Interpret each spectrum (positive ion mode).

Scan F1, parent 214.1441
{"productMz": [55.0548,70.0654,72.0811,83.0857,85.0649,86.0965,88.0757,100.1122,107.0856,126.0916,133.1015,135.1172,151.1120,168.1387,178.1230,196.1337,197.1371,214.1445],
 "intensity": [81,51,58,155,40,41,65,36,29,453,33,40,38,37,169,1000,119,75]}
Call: Ion C11H20NO3+, likely [M+H]+ of C11H19NO3; structure open. Retention time: 2.7 min.
Annotated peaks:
m/z 55.0548 C4H7+ loss of C7H13NO3
m/z 70.0654 C4H8N+ loss of C7H12O3
m/z 72.0811 C4H10N+ loss of C7H10O3
m/z 83.0857 C6H11+ loss of C5H9NO3
m/z 86.0965 C5H12N+ loss of C6H8O3
m/z 88.0757 C4H10NO+ loss of C7H10O2
m/z 126.0916 C7H12NO+ loss of C4H8O2
m/z 178.1230 C11H16NO+ loss of 2 H2O
m/z 196.1337 C11H18NO2+ loss of H2O
m/z 214.1445 C11H20NO3+ precursor
Ranked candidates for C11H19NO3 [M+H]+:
CCCC12NC(=O)C(CC)C1(C)OC2O 0.06
3-acetyl-4-hydroxy-5-pentan-2-ylpyrrolidin-2-one, CCCC(C)C1NC(=O)C(C(C)=O)C1O 0.04
something else 0.90

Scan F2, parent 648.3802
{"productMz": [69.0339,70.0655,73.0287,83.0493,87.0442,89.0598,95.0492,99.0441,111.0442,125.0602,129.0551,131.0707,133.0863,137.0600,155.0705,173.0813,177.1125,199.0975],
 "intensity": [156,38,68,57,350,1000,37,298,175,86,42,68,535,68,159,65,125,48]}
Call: Ion C28H58NO15+, likely [M+NH4]+ of C28H54O15; structure open. Retention time: 2.8 min.
Annotated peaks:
m/z 69.0339 C4H5O+
m/z 73.0287 C3H5O2+
m/z 83.0493 C5H7O+
m/z 87.0442 C4H7O2+
m/z 89.0598 C4H9O2+
m/z 99.0441 C5H7O2+
m/z 111.0442 C6H7O2+
m/z 125.0602 C7H9O2+
m/z 129.0551 C6H9O3+
m/z 131.0707 C6H11O3+
m/z 133.0863 C6H13O3+
m/z 137.0600 C8H9O2+
m/z 155.0705 C8H11O3+
m/z 173.0813 C8H13O4+
m/z 177.1125 C8H17O4+
m/z 199.0975 C10H15O4+
Ranked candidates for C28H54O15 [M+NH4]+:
OCCOCCOCCOCCOCCOCCOC1COC2C(OCCOCCOCCOCCOCCO)COC12 (in silico) 0.14
something else 0.86

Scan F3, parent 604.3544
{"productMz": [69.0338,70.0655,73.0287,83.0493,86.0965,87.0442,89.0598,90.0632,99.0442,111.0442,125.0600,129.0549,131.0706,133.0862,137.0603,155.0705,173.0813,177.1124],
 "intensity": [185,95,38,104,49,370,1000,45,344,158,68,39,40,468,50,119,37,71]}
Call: Ion C26H54NO14+, likely [M+NH4]+ of C26H50O14; structure open. Retention time: 2.7 min.
Annotated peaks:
m/z 69.0338 C4H5O+
m/z 83.0493 C5H7O+
m/z 87.0442 C4H7O2+
m/z 89.0598 C4H9O2+
m/z 99.0442 C5H7O2+
m/z 111.0442 C6H7O2+
m/z 125.0600 C7H9O2+
m/z 131.0706 C6H11O3+
m/z 133.0862 C6H13O3+
m/z 137.0603 C8H9O2+
m/z 155.0705 C8H11O3+
m/z 177.1124 C8H17O4+
Ranked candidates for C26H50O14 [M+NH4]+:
OCCOCCOCCOCCOCCOC1COC2C(OCCOCCOCCOCCOCCO)COC12 (in silico) 0.11
OCCOCCOCCOCCOCCOCCOC1COC2C(OCCOCCOCCOCCO)COC12 (in silico) 0.04
something else 0.85

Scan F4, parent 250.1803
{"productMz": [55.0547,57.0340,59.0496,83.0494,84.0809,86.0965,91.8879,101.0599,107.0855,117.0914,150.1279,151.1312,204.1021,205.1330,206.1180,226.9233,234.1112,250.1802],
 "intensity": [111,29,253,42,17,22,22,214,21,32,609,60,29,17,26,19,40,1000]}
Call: Ion formula C15H24NO2+; adduct and structure open. Retention time: 2.7 min.
Annotated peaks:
m/z 55.0547 C4H7+ loss of C11H17NO2
m/z 57.0340 C3H5O+ loss of C12H19NO
m/z 59.0496 C3H7O+ loss of C12H17NO
m/z 83.0494 C5H7O+ loss of C10H17NO
m/z 101.0599 C5H9O2+ loss of C10H15N
m/z 117.0914 C6H13O2+ loss of C9H11N
m/z 150.1279 C10H16N+ loss of C5H8O2
m/z 206.1180 C12H16NO2+ loss of C3H8
m/z 250.1802 C15H24NO2+ precursor

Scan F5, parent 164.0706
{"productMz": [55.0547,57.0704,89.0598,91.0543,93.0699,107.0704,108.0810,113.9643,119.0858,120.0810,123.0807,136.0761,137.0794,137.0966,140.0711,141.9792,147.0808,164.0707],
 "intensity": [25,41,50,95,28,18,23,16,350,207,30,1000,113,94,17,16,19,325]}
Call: Ion formula C9H10NO2+; adduct and structure open. Retention time: 2.7 min.
Annotated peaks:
m/z 91.0543 C7H7+ loss of C2H3NO2
m/z 120.0810 C8H10N+ loss of CO2
m/z 136.0761 C8H10NO+ loss of CO
m/z 164.0707 C9H10NO2+ precursor

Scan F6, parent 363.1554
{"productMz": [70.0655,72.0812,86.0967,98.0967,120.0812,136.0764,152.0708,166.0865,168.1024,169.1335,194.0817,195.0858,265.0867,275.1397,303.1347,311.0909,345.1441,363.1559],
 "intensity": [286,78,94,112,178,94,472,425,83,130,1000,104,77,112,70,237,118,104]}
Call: Ion C18H23N2O6+, likely [M+H]+ of C18H22N2O6; structure open. Retention time: 2.8 min.
Annotated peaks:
m/z 70.0655 C4H8N+
m/z 72.0812 C4H10N+
m/z 86.0967 C5H12N+
m/z 98.0967 C6H12N+
m/z 120.0812 C8H10N+
m/z 136.0764 C8H10NO+
m/z 152.0708 C8H10NO2+
m/z 166.0865 C9H12NO2+ loss of C9H11NO4
m/z 168.1024 C9H14NO2+ loss of C9H9NO4
m/z 169.1335 C9H17N2O+ loss of C9H6O5
m/z 194.0817 C10H12NO3+ loss of C8H11NO3
m/z 265.0867 C17H13O3+ loss of CH10N2O3
m/z 275.1397 C15H19N2O3+ loss of C3H4O3
m/z 303.1347 C16H19N2O4+ loss of C2H4O2
m/z 345.1441 C18H21N2O5+ loss of H2O
m/z 363.1559 C18H23N2O6+ precursor

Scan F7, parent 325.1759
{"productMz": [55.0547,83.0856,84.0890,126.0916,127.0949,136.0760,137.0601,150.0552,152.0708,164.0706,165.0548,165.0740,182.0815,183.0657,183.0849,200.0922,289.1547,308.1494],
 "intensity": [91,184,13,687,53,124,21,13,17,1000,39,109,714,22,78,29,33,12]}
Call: Tentative composition C16H25N2O5+. Retention time: 2.7 min.
Annotated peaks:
m/z 55.0547 C4H7+
m/z 83.0856 C6H11+
m/z 126.0916 C7H12NO+ loss of C9H13NO4
m/z 136.0760 C8H10NO+ loss of C8H15NO4
m/z 164.0706 C9H10NO2+ loss of C7H15NO3
m/z 182.0815 C9H12NO3+ loss of C7H13NO2

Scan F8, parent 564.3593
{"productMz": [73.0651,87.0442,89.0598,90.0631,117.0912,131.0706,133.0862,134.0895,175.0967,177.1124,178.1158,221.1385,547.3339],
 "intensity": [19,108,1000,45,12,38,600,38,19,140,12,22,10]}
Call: Putatively dodecaethylene glycol (C24H50O13, [M+NH4]+): OCCOCCOCCOCCOCCOCCOCCOCCOCCOCCOCCOCCO. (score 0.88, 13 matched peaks). Retention time: 2.7 min.
Annotated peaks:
m/z 73.0651 C4H9O+
m/z 87.0442 C4H7O2+
m/z 89.0598 C4H9O2+ (piece *CCOCCO)
m/z 117.0912 C6H13O2+
m/z 131.0706 C6H11O3+
m/z 133.0862 C6H13O3+ (piece *CCOCCOCCO)
m/z 175.0967 C8H15O4+
m/z 177.1124 C8H17O4+ (piece *CCOCCOCCOCCO)
m/z 221.1385 C10H21O5+ (piece *CCOCCOCCOCCOCCO)
m/z 547.3339 C24H51O13+ loss of NH3

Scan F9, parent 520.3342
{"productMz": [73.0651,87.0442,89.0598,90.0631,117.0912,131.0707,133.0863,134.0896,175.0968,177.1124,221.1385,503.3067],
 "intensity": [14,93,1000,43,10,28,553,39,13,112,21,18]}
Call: C22H46O12, seen as [M+NH4]+. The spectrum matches undecaethylene glycol, C(COCCOCCOCCOCCOCCO)OCCOCCOCCOCCOCCO (MSI level 2). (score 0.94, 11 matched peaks). Retention time: 2.7 min.
Annotated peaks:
m/z 73.0651 C4H9O+
m/z 87.0442 C4H7O2+
m/z 89.0598 C4H9O2+ (piece *CCOCCO)
m/z 131.0707 C6H11O3+
m/z 133.0863 C6H13O3+ (piece *CCOCCOCCO)
m/z 175.0968 C8H15O4+
m/z 177.1124 C8H17O4+ (piece *CCOCCOCCOCCO)
m/z 221.1385 C10H21O5+ (piece *CCOCCOCCOCCOCCO)
m/z 503.3067 C22H47O12+ loss of NH3

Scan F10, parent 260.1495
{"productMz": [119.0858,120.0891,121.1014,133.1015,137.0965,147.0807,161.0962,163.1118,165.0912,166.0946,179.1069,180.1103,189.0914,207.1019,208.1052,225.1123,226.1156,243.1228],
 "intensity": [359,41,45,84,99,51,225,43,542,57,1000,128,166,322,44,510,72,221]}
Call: Ion formula C12H22NO5+; adduct and structure open. Retention time: 2.7 min.
Annotated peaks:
m/z 119.0858 C9H11+ loss of C3H11NO5
m/z 121.1014 C9H13+ loss of C3H9NO5
m/z 133.1015 C10H13+ loss of C2H9NO5
m/z 137.0965 C9H13O+ loss of C3H9NO4
m/z 147.0807 C10H11O+ loss of C2H11NO4
m/z 161.0962 C11H13O+ loss of CH9NO4
m/z 163.1118 C11H15O+ loss of CH7NO4
m/z 165.0912 C10H13O2+ loss of C2H9NO3
m/z 179.1069 C11H15O2+ loss of CH7NO3
m/z 189.0914 C12H13O2+ loss of H9NO3
m/z 207.1019 C12H15O3+ loss of 2 H2O + NH3
m/z 225.1123 C12H17O4+ loss of H2O + NH3
m/z 243.1228 C12H19O5+ loss of NH3

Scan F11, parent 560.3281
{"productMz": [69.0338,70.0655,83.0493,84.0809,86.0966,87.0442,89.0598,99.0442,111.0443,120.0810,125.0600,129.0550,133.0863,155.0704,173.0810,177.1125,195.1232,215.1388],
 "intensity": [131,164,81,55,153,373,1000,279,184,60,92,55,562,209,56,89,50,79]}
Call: Ion C24H50NO13+, likely [M+NH4]+ of C24H46O13; structure open. Retention time: 2.7 min.
Annotated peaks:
m/z 69.0338 C4H5O+
m/z 83.0493 C5H7O+
m/z 87.0442 C4H7O2+
m/z 89.0598 C4H9O2+
m/z 99.0442 C5H7O2+
m/z 111.0443 C6H7O2+
m/z 125.0600 C7H9O2+
m/z 129.0550 C6H9O3+
m/z 133.0863 C6H13O3+
m/z 155.0704 C8H11O3+
m/z 173.0810 C8H13O4+
m/z 177.1125 C8H17O4+
m/z 195.1232 C8H19O5+

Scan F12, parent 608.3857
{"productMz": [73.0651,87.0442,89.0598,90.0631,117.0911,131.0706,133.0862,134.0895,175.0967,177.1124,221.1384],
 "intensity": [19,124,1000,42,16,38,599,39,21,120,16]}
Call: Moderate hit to HO-PEG13-OH, OCCOCCOCCOCCOCCOCCOCCOCCOCCOCCOCCOCCOCCO; C26H54O14 as [M+NH4]+. The formula is firmer than the structure. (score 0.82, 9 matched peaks). Retention time: 2.8 min.
Annotated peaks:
m/z 73.0651 C4H9O+
m/z 87.0442 C4H7O2+
m/z 89.0598 C4H9O2+
m/z 117.0911 C6H13O2+
m/z 133.0862 C6H13O3+
m/z 177.1124 C8H17O4+
m/z 221.1384 C10H21O5+

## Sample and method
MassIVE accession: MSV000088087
